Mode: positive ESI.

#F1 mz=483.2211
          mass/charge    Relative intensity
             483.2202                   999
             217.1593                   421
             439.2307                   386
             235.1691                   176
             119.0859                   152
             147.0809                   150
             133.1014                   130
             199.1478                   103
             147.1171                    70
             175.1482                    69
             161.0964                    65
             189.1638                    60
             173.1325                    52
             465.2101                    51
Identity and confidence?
The ion is C24H35O10+. Retention time: 3.4 min.
Fragment ions: 483.2202: C24H35O10+ (precursor) | 465.2101: C24H33O9+ | 235.1691: C15H23O2+ | 217.1593: C15H21O+ | 199.1478: C15H19+ | 189.1638: C14H21+ | 175.1482: C13H19+ | 173.1325: C13H17+ | 161.0964: C11H13O+ | 147.1171: C11H15+ | 147.0809: C10H11O+ | 133.1014: C10H13+ | 119.0859: C9H11+

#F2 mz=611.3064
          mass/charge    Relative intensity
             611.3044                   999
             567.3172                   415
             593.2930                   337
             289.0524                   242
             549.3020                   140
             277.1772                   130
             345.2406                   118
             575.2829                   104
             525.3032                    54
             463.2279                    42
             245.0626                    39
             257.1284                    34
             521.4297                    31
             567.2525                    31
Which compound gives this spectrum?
Likely formula C29H48O12 ([M+Na]+, ion C29H48NaO12+). Class: Prenol lipids. Retention time: 3.4 min.
Fragment ions: 611.3044: C29H48NaO12+ (precursor) | 593.2930: C29H46NaO11+ | 567.3172: C28H48NaO10+ | 549.3020: C28H46NaO9+ | 525.3032: C26H46NaO9+ | 345.2406: C20H34NaO3+ | 289.0524: C9H14NaO9+ | 277.1772: C15H26NaO3+ | 245.0626: C8H14NaO7+

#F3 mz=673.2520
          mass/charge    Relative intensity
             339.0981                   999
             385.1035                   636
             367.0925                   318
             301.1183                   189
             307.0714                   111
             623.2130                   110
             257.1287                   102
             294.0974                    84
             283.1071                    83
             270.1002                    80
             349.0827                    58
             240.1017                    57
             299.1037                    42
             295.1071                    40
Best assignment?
Likely formula C35H36N4O10 ([M+H]+, ion C35H37N4O10+). Retention time: 3.4 min.
Fragment ions: 623.2130: C34H31N4O8+ | 385.1035: C19H17N2O7+ | 367.0925: C19H15N2O6+ | 349.0827: C19H13N2O5+ | 339.0981: C18H15N2O5+ | 307.0714: C17H11N2O4+ | 301.1183: C16H17N2O4+ | 299.1037: C16H15N2O4+ | 294.0974: C14H16NO6+ | 283.1071: C16H15N2O3+ | 257.1287: C15H17N2O2+ | 240.1017: C15H14NO2+

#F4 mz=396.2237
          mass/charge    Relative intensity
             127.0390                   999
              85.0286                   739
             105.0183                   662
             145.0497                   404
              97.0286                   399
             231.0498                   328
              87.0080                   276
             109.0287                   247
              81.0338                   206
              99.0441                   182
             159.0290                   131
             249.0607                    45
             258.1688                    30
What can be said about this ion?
Likely formula C17H30O9 ([M+NH4]+, ion C17H34NO9+). Retention time: 3.5 min.
Fragment ions: 159.0290: C6H7O5+ | 145.0497: C6H9O4+ | 127.0390: C6H7O3+ | 109.0287: C6H5O2+ | 105.0183: C3H5O4+ | 99.0441: C5H7O2+ | 97.0286: C5H5O2+ | 87.0080: C3H3O3+ | 85.0286: C4H5O2+ | 81.0338: C5H5O+
Possible structures for C17H30O9 [M+NH4]+ (probability): CCCCCCCCOC1OC(COC(=O)CC(=O)O)C(O)C(O)C1O (in silico), p=0.17 | something else, p=0.83

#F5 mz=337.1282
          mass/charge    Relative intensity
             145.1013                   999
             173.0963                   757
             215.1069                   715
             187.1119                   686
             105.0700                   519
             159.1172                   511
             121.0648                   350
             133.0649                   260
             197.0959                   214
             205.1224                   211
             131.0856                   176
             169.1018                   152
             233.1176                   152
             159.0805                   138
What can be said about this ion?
The ion is C17H21O7+. Retention time: 3.5 min.
Fragment ions: 233.1176: C14H17O3+ | 215.1069: C14H15O2+ | 205.1224: C13H17O2+ | 197.0959: C14H13O+ | 187.1119: C13H15O+ | 173.0963: C12H13O+ | 169.1018: C13H13+ | 159.1172: C12H15+ | 159.0805: C11H11O+ | 145.1013: C11H13+ | 133.0649: C9H9O+ | 131.0856: C10H11+ | 121.0648: C8H9O+ | 105.0700: C8H9+

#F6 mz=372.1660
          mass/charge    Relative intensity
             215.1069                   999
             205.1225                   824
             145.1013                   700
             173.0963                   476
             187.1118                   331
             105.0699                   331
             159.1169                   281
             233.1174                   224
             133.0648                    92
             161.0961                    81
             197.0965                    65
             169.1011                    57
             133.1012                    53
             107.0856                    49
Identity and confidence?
Likely formula C17H22O8 ([M+NH4]+, ion C17H26NO8+). Retention time: 3.5 min.
Fragment ions: 233.1174: C14H17O3+ | 215.1069: C14H15O2+ | 205.1225: C13H17O2+ | 197.0965: C14H13O+ | 187.1118: C13H15O+ | 173.0963: C12H13O+ | 169.1011: C13H13+ | 161.0961: C11H13O+ | 159.1169: C12H15+ | 145.1013: C11H13+ | 133.1012: C10H13+ | 133.0648: C9H9O+ | 107.0856: C8H11+ | 105.0699: C8H9+

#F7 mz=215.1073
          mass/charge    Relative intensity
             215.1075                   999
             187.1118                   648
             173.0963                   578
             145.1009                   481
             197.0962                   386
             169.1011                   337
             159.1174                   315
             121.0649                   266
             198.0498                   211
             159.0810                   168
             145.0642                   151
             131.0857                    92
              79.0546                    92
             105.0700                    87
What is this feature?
The ion is C14H15O2+. Retention time: 3.6 min.
Fragment ions: 215.1075: C14H15O2+ (precursor) | 197.0962: C14H13O+ | 187.1118: C13H15O+ | 173.0963: C12H13O+ | 169.1011: C13H13+ | 159.1174: C12H15+ | 159.0810: C11H11O+ | 145.1009: C11H13+ | 145.0642: C10H9O+ | 131.0857: C10H11+ | 121.0649: C8H9O+ | 105.0700: C8H9+ | 79.0546: C6H7+

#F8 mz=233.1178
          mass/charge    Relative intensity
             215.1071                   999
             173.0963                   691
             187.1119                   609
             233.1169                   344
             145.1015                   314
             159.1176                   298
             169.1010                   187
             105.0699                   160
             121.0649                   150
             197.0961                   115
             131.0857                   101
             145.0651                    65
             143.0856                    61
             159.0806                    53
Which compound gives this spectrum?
The ion is C14H17O3+. Retention time: 3.6 min.
Fragment ions: 233.1169: C14H17O3+ (precursor) | 215.1071: C14H15O2+ | 197.0961: C14H13O+ | 187.1119: C13H15O+ | 173.0963: C12H13O+ | 169.1010: C13H13+ | 159.1176: C12H15+ | 159.0806: C11H11O+ | 145.1015: C11H13+ | 145.0651: C10H9O+ | 143.0856: C11H11+ | 131.0857: C10H11+ | 121.0649: C8H9O+ | 105.0699: C8H9+

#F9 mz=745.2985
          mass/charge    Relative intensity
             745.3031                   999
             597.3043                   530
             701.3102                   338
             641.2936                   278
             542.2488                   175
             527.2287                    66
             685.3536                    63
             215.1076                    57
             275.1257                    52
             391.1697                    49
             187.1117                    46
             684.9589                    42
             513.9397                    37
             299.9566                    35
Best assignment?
Unassigned. Retention time: 3.6 min.

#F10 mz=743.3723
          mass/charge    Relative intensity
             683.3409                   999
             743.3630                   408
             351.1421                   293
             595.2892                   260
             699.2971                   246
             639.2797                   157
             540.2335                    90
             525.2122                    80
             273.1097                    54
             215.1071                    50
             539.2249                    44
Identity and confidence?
Unassigned. Retention time: 3.7 min.

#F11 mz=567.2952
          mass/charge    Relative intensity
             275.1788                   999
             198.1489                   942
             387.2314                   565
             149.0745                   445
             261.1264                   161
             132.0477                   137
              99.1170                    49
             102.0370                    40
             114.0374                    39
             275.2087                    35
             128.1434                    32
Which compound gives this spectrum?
No confident match or formula. Retention time: 3.8 min.

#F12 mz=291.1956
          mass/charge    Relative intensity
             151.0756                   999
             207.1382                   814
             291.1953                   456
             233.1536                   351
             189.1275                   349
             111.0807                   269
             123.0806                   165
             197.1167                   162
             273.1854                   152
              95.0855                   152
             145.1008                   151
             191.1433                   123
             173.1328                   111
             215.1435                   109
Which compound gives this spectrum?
The ion is C18H27O3+. Retention time: 4.0 min.
Fragment ions: 291.1953: C18H27O3+ (precursor) | 273.1854: C18H25O2+ | 233.1536: C15H21O2+ | 215.1435: C15H19O+ | 207.1382: C13H19O2+ | 197.1167: C11H17O3+ | 191.1433: C13H19O+ | 189.1275: C13H17O+ | 173.1328: C13H17+ | 151.0756: C9H11O2+ | 145.1008: C11H13+ | 123.0806: C8H11O+ | 111.0807: C7H11O+ | 95.0855: C7H11+

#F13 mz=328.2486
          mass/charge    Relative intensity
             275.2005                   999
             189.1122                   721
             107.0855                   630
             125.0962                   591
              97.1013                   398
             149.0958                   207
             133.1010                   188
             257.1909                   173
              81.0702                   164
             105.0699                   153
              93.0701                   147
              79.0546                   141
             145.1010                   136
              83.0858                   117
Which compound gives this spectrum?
The ion is C18H34NO4+. Retention time: 4.4 min.
Fragment ions: 275.2005: C18H27O2+ | 257.1909: C18H25O+ | 189.1122: C9H17O4+ | 149.0958: C10H13O+ | 145.1010: C11H13+ | 133.1010: C10H13+ | 125.0962: C8H13O+ | 107.0855: C8H11+ | 105.0699: C8H9+ | 97.1013: C7H13+ | 93.0701: C7H9+ | 83.0858: C6H11+ | 81.0702: C6H9+ | 79.0546: C6H7+

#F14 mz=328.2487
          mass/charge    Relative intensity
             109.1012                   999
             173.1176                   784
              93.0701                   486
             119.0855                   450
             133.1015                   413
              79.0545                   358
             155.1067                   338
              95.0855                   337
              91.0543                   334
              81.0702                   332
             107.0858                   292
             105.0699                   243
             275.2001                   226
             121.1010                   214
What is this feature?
The ion is C18H34NO4+. Retention time: 4.7 min.
Fragment ions: 275.2001: C18H27O2+ | 173.1176: C9H17O3+ | 155.1067: C9H15O2+ | 133.1015: C10H13+ | 121.1010: C9H13+ | 119.0855: C9H11+ | 109.1012: C8H13+ | 107.0858: C8H11+ | 105.0699: C8H9+ | 95.0855: C7H11+ | 93.0701: C7H9+ | 91.0543: C7H7+ | 81.0702: C6H9+ | 79.0545: C6H7+

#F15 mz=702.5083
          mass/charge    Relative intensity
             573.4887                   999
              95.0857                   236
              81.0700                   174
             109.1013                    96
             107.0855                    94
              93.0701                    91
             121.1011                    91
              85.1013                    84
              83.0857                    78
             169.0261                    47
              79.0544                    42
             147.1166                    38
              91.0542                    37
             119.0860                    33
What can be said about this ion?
The ion is C38H73NO8P+. Retention time: 4.9 min.
Fragment ions: 573.4887: C37H65O4+ | 169.0261: C4H10O5P+ | 121.1011: C9H13+ | 109.1013: C8H13+ | 107.0855: C8H11+ | 95.0857: C7H11+ | 93.0701: C7H9+ | 85.1013: C6H13+ | 83.0857: C6H11+ | 81.0700: C6H9+ | 79.0544: C6H7+

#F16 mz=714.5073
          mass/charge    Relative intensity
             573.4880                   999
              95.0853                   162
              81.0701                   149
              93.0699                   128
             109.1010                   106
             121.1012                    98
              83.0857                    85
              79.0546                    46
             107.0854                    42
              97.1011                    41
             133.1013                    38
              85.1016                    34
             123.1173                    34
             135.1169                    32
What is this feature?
Fragments are those of a phosphatidylethanolamine. Mass fits PE 34:3, C39H72NO8P, as [M+H]+. Retention time: 4.9 min.
Fragment ions: 573.4880: C37H65O4+ | 121.1012: C9H13+ | 109.1010: C8H13+ | 107.0854: C8H11+ | 97.1011: C7H13+ | 95.0853: C7H11+ | 93.0699: C7H9+ | 83.0857: C6H11+ | 81.0701: C6H9+ | 79.0546: C6H7+

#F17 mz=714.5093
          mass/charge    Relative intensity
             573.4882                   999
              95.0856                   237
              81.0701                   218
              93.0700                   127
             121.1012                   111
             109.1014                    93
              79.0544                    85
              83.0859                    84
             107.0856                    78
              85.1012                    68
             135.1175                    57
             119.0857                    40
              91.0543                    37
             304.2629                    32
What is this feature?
phosphatidylethanolamine; PE 34:3; C39H72NO8P; [M+H]+. Sum composition; the individual chains are not resolved. Retention time: 4.9 min.
Fragment ions: 573.4882: C37H65O4+ | 135.1175: C10H15+ | 121.1012: C9H13+ | 109.1014: C8H13+ | 107.0856: C8H11+ | 95.0856: C7H11+ | 93.0700: C7H9+ | 85.1012: C6H13+ | 83.0859: C6H11+ | 81.0701: C6H9+ | 79.0544: C6H7+

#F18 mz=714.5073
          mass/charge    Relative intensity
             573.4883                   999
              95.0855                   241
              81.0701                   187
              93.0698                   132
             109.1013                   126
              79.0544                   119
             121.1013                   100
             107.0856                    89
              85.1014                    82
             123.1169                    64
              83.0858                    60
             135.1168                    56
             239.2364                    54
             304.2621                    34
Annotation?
Fragments are those of a phosphatidylethanolamine. Mass fits PE 34:3, C39H72NO8P, as [M+H]+. Retention time: 5.0 min.
Fragment ions: 573.4883: C37H65O4+ | 239.2364: C16H31O+ | 135.1168: C10H15+ | 123.1169: C9H15+ | 121.1013: C9H13+ | 109.1013: C8H13+ | 107.0856: C8H11+ | 95.0855: C7H11+ | 93.0698: C7H9+ | 85.1014: C6H13+ | 83.0858: C6H11+ | 81.0701: C6H9+ | 79.0544: C6H7+

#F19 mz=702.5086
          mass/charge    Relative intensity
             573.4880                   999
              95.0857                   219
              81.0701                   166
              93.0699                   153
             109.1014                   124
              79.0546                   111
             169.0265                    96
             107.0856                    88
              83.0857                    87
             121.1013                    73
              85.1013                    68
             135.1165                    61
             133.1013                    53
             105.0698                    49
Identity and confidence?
The ion is C38H73NO8P+. Retention time: 5.0 min.
Fragment ions: 573.4880: C37H65O4+ | 169.0265: C4H10O5P+ | 135.1165: C10H15+ | 133.1013: C10H13+ | 121.1013: C9H13+ | 109.1014: C8H13+ | 107.0856: C8H11+ | 105.0698: C8H9+ | 95.0857: C7H11+ | 93.0699: C7H9+ | 85.1013: C6H13+ | 83.0857: C6H11+ | 81.0701: C6H9+ | 79.0546: C6H7+

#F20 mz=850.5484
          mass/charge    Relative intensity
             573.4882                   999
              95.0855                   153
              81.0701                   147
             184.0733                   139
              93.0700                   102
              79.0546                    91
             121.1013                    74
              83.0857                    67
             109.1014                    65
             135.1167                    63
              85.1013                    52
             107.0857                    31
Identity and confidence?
Lipid: PI 34:3 (C43H77O13P, [M+NH4]+). Sum composition; the individual chains are not resolved. Retention time: 5.0 min.
Fragment ions: 573.4882: C37H65O4+ | 135.1167: C10H15+ | 121.1013: C9H13+ | 109.1014: C8H13+ | 95.0855: C7H11+ | 93.0700: C7H9+ | 85.1013: C6H13+ | 83.0857: C6H11+ | 81.0701: C6H9+ | 79.0546: C6H7+

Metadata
Species: Cucumis melo
Instrument: Q Exactive
Treatment: Bacillus FZB42
Material: leaf 4
Dataset: bacterized plants
Keywords: Bacterized plants
Repository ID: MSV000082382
